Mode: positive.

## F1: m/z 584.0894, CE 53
69.0336|502
97.0286|10000 = C5H5O2+
98.0319|468
113.0346|278 = C4H5N2O2+
227.0661|246 = C9H11N2O5+
274.9714|477 = C5H9O9P2+
292.9823|316 = C5H11O10P2+
307.0324|400 = C9H12N2O8P+
405.0091|1810 = C9H15N2O12P2+
406.0134|211
Identity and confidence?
C15H24N2O17P2, seen as [M+NH4]+. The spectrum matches Uridine diphosphate glucose, O=c1ccn(C2OC(COP(=O)(O)OP(=O)(O)OC3OC(CO)C(O)C(O)C3O)C(O)C2O)c(=O)[nH]1 (MSI level 2). No standard was run, so an isomer is possible. Class: Pyrimidine nucleotides. tR 16.7 min.

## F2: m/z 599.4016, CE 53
55.0545|2832 = C4H7+
70.0650|421 = C4H8N+
82.0651|566 = C5H8N+
83.0492|595 = C5H7O+
83.0855|715 = C6H11+
92.0603|1151
100.0759|667 = C5H10NO+
100.1123|2866 = C6H14N+
111.0441|1611 = C6H7O2+
128.0706|1281 = C6H10NO2+
140.0707|724 = C7H10NO2+
182.1538|2708 = C11H20NO+
209.1653|1113 = C12H21N2O+
210.1285|385
210.1488|10000 = C12H20NO2+
211.1521|775
227.1766|381
228.1599|1399 = C12H22NO3+
245.1859|585 = C12H25N2O3+
336.2268|414
337.2130|806 = C18H29N2O4+
355.2223|1438 = C18H31N2O5+
453.3435|384
454.3280|453 = C24H44N3O5+
563.3809|325
581.3915|3186 = C30H53N4O7+ loss of H2O
582.3940|1149
599.4016|9072 = precursor
What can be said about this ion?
Ion C30H55N4O8+; neutral C30H54N4O8, RDBE 6; structure open. tR 16.7 min.

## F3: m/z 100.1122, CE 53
55.0545|3779 = C4H7+ loss of C2H7N
56.0497|649 = C3H6N+ loss of C3H8
56.0579|203
57.0700|593 = C4H9+ loss of C2H5N
58.0652|295
72.0445|1013
72.0809|634 = C4H10N+ loss of C2H4
81.0449|1049
82.0287|430
82.0652|379
83.0491|275
83.0603|287
83.0856|10000 = C6H11+ loss of NH3
84.0445|1123
84.0808|559 = C5H10N+ loss of CH4
84.0889|763
100.1122|7119 = precursor
Best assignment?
The ion is C6H14N+. Class: Organonitrogen compounds. Possibly formed in the source. tR 16.7 min.

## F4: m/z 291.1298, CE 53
70.0652|10000 = C4H8N+
71.0494|220
71.0685|369
72.0809|205 = C4H10N+
84.0810|216
88.0393|1334 = C3H6NO2+
112.0871|224 = C5H10N3+
113.0710|249 = C5H9N2O+
115.0867|669 = C5H11N2O+
116.0707|2910 = C5H10NO2+
117.0744|215
131.0457|350 = C4H7N2O3+
133.0972|956 = C5H13N2O2+
134.0452|358 = C4H8NO4+
158.0560|532 = C5H8N3O3+
158.0922|562
159.0765|869 = C6H11N2O3+
176.0664|1045 = C5H10N3O4+
228.0982|366 = C9H14N3O4+ loss of CH5NO2
246.1081|432 = C9H16N3O5+ loss of CH3NO
273.1189|692 = C10H17N4O5+ loss of H2O
291.1298|8345 = precursor
What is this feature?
Level 3: C10H18N4O6 | [M+H]+ | Argininosuccinic acid or isomer | N=C(NCCCC(N)C(=O)O)NC(CC(=O)O)C(=O)O. Class: Carboxylic acids and derivatives. tR 16.8 min.

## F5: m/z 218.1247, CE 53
60.0558|2357
62.9291|454
64.9272|506
70.0652|9253 = C4H8N+
71.0491|412 = C4H7O+
71.0683|342
72.0807|499 = C4H10N+
74.0237|419 = C2H4NO2+
83.0489|368
84.0808|458 = C5H10N+
111.0440|518
112.0869|472 = C5H10N3+
113.0709|514 = C5H9N2O+
116.0708|1641 = C5H10NO2+
130.0977|591 = C5H12N3O+ loss of C2H4N2O2
154.9416|358
155.0702|760
158.0925|1044 = C6H12N3O2+ loss of CH4N2O
159.0768|712 = C6H11N2O3+ loss of CH5N3
172.9524|553
173.0810|553
175.1189|10000 = C6H15N4O2+ loss of HNCO
176.1223|614
176.9617|519
195.0381|527
195.9685|500
201.0982|1805 = C7H13N4O3+ loss of NH3
218.1249|6323 = precursor
Which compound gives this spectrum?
Likely formula C7H15N5O3 ([M+H]+, ion C7H16N5O3+). Class: Carboxylic acids and derivatives. tR 16.8 min.
Candidates for C7H15N5O3 [M+H]+, with the chance of each: 0.49 NC(=O)NC(CCCN=C(N)N)C(=O)O; 0.51 none of these

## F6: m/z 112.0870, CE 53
68.0496|463 = C4H6N+ loss of CH4N2
70.0652|1229
82.0526|895
83.0604|783 = C4H7N2+ loss of CH3N
95.0605|10000 = C5H7N2+ loss of NH3
96.0638|529
96.0809|1127
112.0871|272 = precursor
Annotation?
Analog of 1-Methylhistamine (Cn1cnc(CCN)c1); mass difference -14.0157, -CH2. (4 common, 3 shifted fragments) So [M+H]+ of C5H9N3. Treat the relationship as a lead only. tR 16.9 min.

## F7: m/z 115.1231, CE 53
55.0545|936 = C4H7+ loss of C2H8N2
57.0575|346
68.0496|323
70.0652|6851 = C4H8N+ loss of C2H7N
72.0808|10000 = C4H10N+ loss of C2H5N
73.0842|431
81.0699|230
86.0601|234
98.0966|3230 = C6H12N+ loss of NH3
115.1231|958 = precursor
Which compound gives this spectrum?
Likely formula C6H14N2 ([M+H]+, ion C6H15N2+). tR 16.9 min.

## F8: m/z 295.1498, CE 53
68.0495|831 = C4H6N+
69.0335|446 = C4H5O+
70.0652|10000 = C4H8N+
72.0810|1395 = C4H10N+
81.0335|668 = C5H5O+
84.0809|633 = C5H10N+
85.0284|744 = C4H5O2+
97.0285|515 = C5H5O2+
105.0337|536 = C7H5O+
107.0494|444 = C7H7O+
114.0549|2408 = C5H8NO2+
115.0867|950 = C5H11N2O+
116.0708|4248 = C5H10NO2+
120.9663|451
128.0705|1064 = C6H10NO2+
133.0971|1356 = C5H13N2O2+
146.0812|674 = C6H12NO3+
175.1081|935 = C7H15N2O3+
193.0976|922 = C10H13N2O2+
198.0195|973
198.1126|638 = C10H16NO3+ loss of CH7NO4
211.1070|458 = C10H15N2O3+ loss of CH8O4
241.1181|592 = C11H17N2O4+ loss of 3 H2O
242.1022|1483 = C11H16NO5+ loss of 2 H2O + NH3
259.1290|2485 = C11H19N2O5+ loss of 2 H2O
260.1122|928 = C11H18NO6+ loss of H2O + NH3
277.1394|3704 = C11H21N2O6+ loss of H2O
295.1499|4675 = precursor
What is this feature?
Likely formula C11H22N2O7 ([M+H]+, ion C11H23N2O7+). tR 16.9 min.

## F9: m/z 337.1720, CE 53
60.0558|2205
70.0652|10000 = C4H8N+
71.0685|558
72.0445|434 = C3H6NO+
72.0808|2930 = C4H10N+
84.0808|1146 = C5H10N+
97.0761|977 = C5H9N2+
112.0870|2166 = C5H10N3+
114.0915|5420 = C6H12NO+
114.1027|4233 = C5H12N3+
115.0946|386
115.1061|257
131.1292|472 = C5H15N4+
138.1026|409 = C7H12N3+
142.9482|248
156.1132|605 = C7H14N3O+
173.1397|8120 = C7H17N4O+
174.1437|858
175.1188|340
198.1118|320
216.1231|523 = C10H18NO4+
217.1294|5356 = C8H17N4O3+
218.1329|706
257.1607|913 = C11H21N4O3+ loss of CH4O4
263.0330|248
276.1951|336
293.1811|383
337.1712|5015 = precursor
Identity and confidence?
Tentative composition C12H25N4O7+. tR 16.9 min.

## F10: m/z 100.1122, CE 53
53.0388|213
55.0180|286
55.0545|4128 = C4H7+ loss of C2H7N
56.0497|341
56.0577|237
57.0700|344
58.0652|364
72.0444|958
72.0809|781 = C4H10N+ loss of C2H4
81.0448|948
82.0288|529
82.0651|350
83.0491|223
83.0604|217
83.0856|10000 = C6H11+ loss of NH3
84.0445|603
84.0808|466 = C5H10N+ loss of CH4
84.0888|898
100.1122|7705 = precursor
Best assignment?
The ion is C6H14N+. Class: Organonitrogen compounds. tR 17.1 min.

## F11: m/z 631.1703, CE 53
152.0319|424 = C5H7NNaO3+
170.0424|676 = C5H9NNaO4+
180.0268|311
198.0374|1511 = C6H9NNaO5+
327.0796|10000
328.0829|1097
Best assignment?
The ion is C22H32N4NaO16+. tR 17.1 min.

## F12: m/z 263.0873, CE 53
56.0497|1455
58.0652|1003
70.0288|3081 = C3H4NO+
71.0729|908
74.0236|1412
84.0445|10000 = C4H6NO+
84.0808|1732
86.0966|2198
88.0394|8652 = C3H6NO2+
91.0543|906
97.0399|846
102.0552|4170 = C4H8NO2+
130.0500|6211 = C5H8NO3+
134.0448|2180
136.0395|2424 = C7H6NO2+
148.0605|8115 = C5H10NO4+
164.0338|721 = C8H6NO3+ loss of CH9NO4
176.9616|2527
182.0449|1454 = C8H8NO4+ loss of CH7NO3
185.0558|6064 = C7H9N2O4+ loss of C2H6O3
199.0710|839 = C8H11N2O4+ loss of CH2O2 + H2O
202.9771|3167
203.0662|2292 = C7H11N2O5+ loss of C2H4O2
217.0823|2252 = C8H13N2O5+ loss of CH2O2
228.0509|2515 = C9H10NO6+ loss of H2O + NH3
243.1423|906
245.0764|3416 = C9H13N2O6+ loss of H2O
263.0870|7051 = precursor
What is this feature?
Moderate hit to Asp-Glu, NC(CC(=O)O)C(=O)NC(CCC(=O)O)C(=O)O; C9H14N2O7 as [M+H]+. The formula is firmer than the structure. Belongs to Organic acids and derivatives > Carboxylic acids and derivatives. tR 17.2 min.

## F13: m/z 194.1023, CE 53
58.0653|1235 = C3H8N+
69.0336|247
70.0652|634 = C4H8N+
72.0444|267 = C3H6NO+
72.0808|379 = C4H10N+
74.0601|2253 = C3H8NO+
82.0652|200 = C5H8N+
85.0285|496 = C4H5O2+
86.0601|3914 = C4H8NO+
89.0598|212
98.0602|1219 = C5H8NO+ loss of C2H8O4
107.0493|870
110.0602|881 = C6H8NO+ loss of CH8O4
112.0759|446 = C6H10NO+ loss of CH6O4
135.0441|736
140.0707|590 = C7H10NO2+ loss of 3 H2O
158.0812|1464 = C7H12NO3+ loss of 2 H2O
176.0918|10000 = C7H14NO4+ loss of H2O
177.0952|862
194.1021|1420 = precursor
Best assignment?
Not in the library, but it fragments like a known compound (CCCNC(C=O)C(O)C(O)C(O)CO) offset by -28.0313 = -C2H4. (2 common, 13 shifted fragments) Formula C7H15NO5, [M+H]+. Treat the relationship as a lead only. tR 17.2 min.

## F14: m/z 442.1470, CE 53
65.0388|375
79.0292|858
81.0448|1541
92.0496|448
106.0401|851
108.0557|778
120.0445|2161 = C7H6NO+
124.0507|784
176.0566|1652 = C7H6N5O+
295.0936|10000
296.0966|1431
313.1042|1334 = C14H13N6O3+
Identity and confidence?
Tentative: folic acid (C19H19N7O6, [M+H]+), N=c1nc(O)c2nc(CNc3ccc(C(=O)NC(CCC(=O)O)C(=O)O)cc3)cnc2[nH]1, or a close isomer. (Organic acids and derivatives / Carboxylic acids and derivatives). tR 17.3 min.

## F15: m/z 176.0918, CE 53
56.0497|416 = C3H6N+
58.0653|1914 = C3H8N+
59.0495|423 = C3H7O+
62.9291|288
69.0335|449 = C4H5O+
70.0652|1667 = C4H8N+
72.0443|359
74.0237|3867 = C2H4NO2+
74.0601|4636 = C3H8NO+
82.0651|351
85.0284|1462 = C4H5O2+ loss of C3H9NO2
86.0601|9521 = C4H8NO+ loss of C3H6O3
87.0633|469
88.0394|5537 = C3H6NO2+ loss of C4H8O2
96.9954|446
98.0602|2197 = C5H8NO+ loss of C2H6O3
100.0506|466
100.0754|407 = C5H10NO+ loss of C2H4O3
110.0602|1378 = C6H8NO+ loss of CH6O3
112.0756|585 = C6H10NO+ loss of CH2O2 + H2O
116.0343|1670 = C4H6NO3+ loss of C3H8O
116.0707|342
134.0449|3787 = C4H8NO4+ loss of C3H6
140.0706|900 = C7H10NO2+ loss of 2 H2O
147.0223|324
149.0236|488
158.0812|2021 = C7H12NO3+ loss of H2O
176.0918|10000 = precursor
Identity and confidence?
The ion is C7H14NO4+. tR 17.5 min.

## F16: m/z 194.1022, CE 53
58.0653|1053 = C3H8N+
69.0335|221
70.0652|530 = C4H8N+
74.0601|2113 = C3H8NO+
85.0285|497 = C4H5O2+
86.0601|3743 = C4H8NO+
98.0602|919 = C5H8NO+ loss of C2H8O4
107.0493|404
110.0601|773 = C6H8NO+ loss of CH8O4
112.0758|253 = C6H10NO+ loss of CH6O4
135.0441|452
140.0707|501 = C7H10NO2+ loss of 3 H2O
158.0811|1228 = C7H12NO3+ loss of 2 H2O
176.0917|10000 = C7H14NO4+ loss of H2O
177.0952|873
194.1021|864 = precursor
What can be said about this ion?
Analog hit: a known compound | CCCNC(C=O)C(O)C(O)C(O)CO | [M+H]+ | delta -28.0313 | -C2H4. 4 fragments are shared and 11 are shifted. So [M+H]+ of C7H15NO5. The formula is firmer than the structure. tR 17.6 min.

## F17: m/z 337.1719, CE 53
60.0558|1108
68.0494|202
70.0652|5957 = C4H8N+
71.0493|318 = C4H7O+
71.0685|311
72.0808|673 = C4H10N+
84.0808|718 = C5H10N+
97.0761|217
112.0871|959 = C5H10N3+
114.0917|356 = C6H12NO+
114.1027|1025 = C5H12N3+
116.0711|327 = C5H10NO2+
128.0708|327 = C6H10NO2+
130.0975|640 = C5H12N3O+
131.1290|240 = C5H15N4+
134.0448|351 = C4H8NO4+
158.0926|407 = C6H12N3O2+
173.1393|462 = C7H17N4O+
175.1190|938 = C6H15N4O2+
198.1126|399 = C10H16NO3+
216.1223|179
217.1299|314 = C8H17N4O3+
232.1179|264 = C10H18NO5+
242.1020|516 = C11H16NO5+ loss of CH9N3O2
257.1604|744 = C11H21N4O3+ loss of CH4O4
260.1141|334
319.1616|611 = C12H23N4O6+ loss of H2O
337.1713|10000 = precursor
Identity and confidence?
Likely formula C12H24N4O7 ([M+H]+, ion C12H25N4O7+). tR 17.7 min.
Candidates for C12H24N4O7 [M+H]+, with the chance of each: 0.22 N2-Fructopyranosylarginine, N=C(N)NCCCC(NCC1(O)OCC(O)C(O)C1O)C(=O)O; 0.09 NC(N)=NCCCC(NCC(=O)C(O)C(O)C(O)CO)C(=O)O; 0.05 NC(N)=NCCCC(NC1C(O)OC(CO)C(O)C1O)C(=O)O; 0.64 none of these

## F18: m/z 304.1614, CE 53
56.0497|484 = C3H6N+
60.0558|1567
62.9291|518
68.0495|433 = C4H6N+
70.0652|7192 = C4H8N+
71.0491|364 = C4H7O+
72.0808|1080 = C4H10N+
74.0965|1415 = C4H12N+
84.0445|2834 = C4H6NO+
88.0394|1100 = C3H6NO2+
102.0550|498 = C4H8NO2+
111.1167|390 = C8H15+
112.0872|885 = C5H10N3+
114.1028|1001 = C5H12N3+
115.0868|601 = C5H11N2O+
116.0707|1831 = C5H10NO2+
130.0498|1262 = C5H8NO3+
130.0977|469 = C5H12N3O+
137.1075|596 = C8H13N2+
148.0605|2096 = C5H10NO4+
158.0924|1416 = C6H12N3O2+
175.1190|7051 = C6H15N4O2+
176.1228|467
183.1129|974 = C9H15N2O2+
268.1402|797 = C11H18N5O3+ loss of 2 H2O
286.1508|1737 = C11H20N5O4+ loss of H2O
287.1308|434
304.1614|10000 = precursor
Best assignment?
Likely formula C11H21N5O5 ([M+H]+, ion C11H22N5O5+). Class: Carboxylic acids and derivatives. tR 17.7 min.
Candidates for C11H21N5O5 [M+H]+, with the chance of each: 0.45 gamma-Glutamylarginine, N=C(N)NCCCC(NC(=O)CCC(N)C(=O)O)C(=O)O; 0.55 none of these

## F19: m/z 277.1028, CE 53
56.0497|1047 = C3H6N+
57.0701|450 = C4H9+
62.9292|1688
64.9273|809
84.0445|10000 = C4H6NO+
84.0809|3030 = C5H10N+
102.0551|1438 = C4H8NO2+
121.9659|411
130.0500|2455 = C5H8NO3+
130.0863|1527 = C6H12NO2+
147.1127|2001 = C6H15N2O2+
148.0606|1503 = C5H10NO4+
161.0957|739
187.8831|430
189.8812|434
210.8989|411
212.8967|412
216.9279|465
230.8627|543
233.9142|463
234.1848|2142
235.1886|353
239.9437|973
241.0815|2524 = C10H13N2O5+ loss of 2 H2O
244.8779|548
253.9411|401
259.0923|3826 = C10H15N2O6+ loss of H2O
260.0945|458
Identity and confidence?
The ion is C10H17N2O7+. Class: Carboxylic acids and derivatives. tR 17.7 min.

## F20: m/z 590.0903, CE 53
92.0607|531
97.0285|445 = C5H5O2+
110.0350|734 = C4H4N3O+
128.0452|370
135.0301|565 = C5H3N4O+
152.0567|10000 = C5H6N5O+
153.0408|2073 = C5H5N4O2+
153.0606|453
444.0312|1979
What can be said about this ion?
Level 3: C16H25N5O15P2 | [M+H]+ | GDP-L-fucose or isomer | CC1OC(OP(=O)(O)OP(=O)(O)OCC2OC(n3cnc4c(=O)[nH]c(N)nc43)C(O)C2O)C(O)C(O)C1O. (Nucleosides, nucleotides, and analogues > Purine nucleotides). tR 17.9 min.

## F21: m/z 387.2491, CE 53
55.0544|3948 = C4H7+
74.0965|645 = C4H12N+
83.0491|801 = C5H7O+
83.0857|900 = C6H11+
89.0597|1315 = C4H9O2+
92.0564|1332
100.0762|620 = C5H10NO+
100.1122|4260 = C6H14N+
111.0441|1887 = C6H7O2+
128.0707|1218 = C6H10NO2+
140.0707|925 = C7H10NO2+
142.9474|542
182.1539|5024 = C11H20NO+
183.1571|594
209.1644|839 = C12H21N2O+
210.1487|10000 = C12H20NO2+
211.1525|1498
227.1763|1370 = C12H23N2O2+
228.1595|1735 = C12H22NO3+
242.1740|1914
300.1433|803
337.2116|3574 = C18H29N2O4+ loss of CH6O2
340.7621|569
355.2239|1816 = C18H31N2O5+ loss of CH4O
369.2385|4724 = C19H33N2O5+ loss of H2O
370.2404|1537
371.2283|994
387.2494|4209 = precursor
Best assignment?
Likely formula C19H34N2O6 ([M+H]+, ion C19H35N2O6+). tR 18.1 min.

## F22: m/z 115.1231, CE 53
55.0545|916 = C4H7+ loss of C2H8N2
56.9650|201
57.0575|361
58.0654|262 = C3H8N+ loss of C3H7N
68.0497|242
70.0652|4631 = C4H8N+ loss of C2H7N
72.0808|10000 = C4H10N+ loss of C2H5N
73.0841|379
81.0699|388
98.0966|3813 = C6H12N+ loss of NH3
115.1231|759 = precursor
Which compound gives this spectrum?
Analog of N-Methylputrescine (CNCCCCN); mass difference +12.0000, +C. (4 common, 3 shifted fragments) Formula C6H14N2, [M+H]+. The link is tentative. tR 18.4 min.

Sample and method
MS platform: Thermo Q Exactive Orbitrap
Sample metadata: run type: pooled QC; method: MS/MS positive mode; material: Cultured cells; chromatography: HILIC; SeQuant ZIC-pHILIC (150 x 4.2 mm, 5 um)
Project: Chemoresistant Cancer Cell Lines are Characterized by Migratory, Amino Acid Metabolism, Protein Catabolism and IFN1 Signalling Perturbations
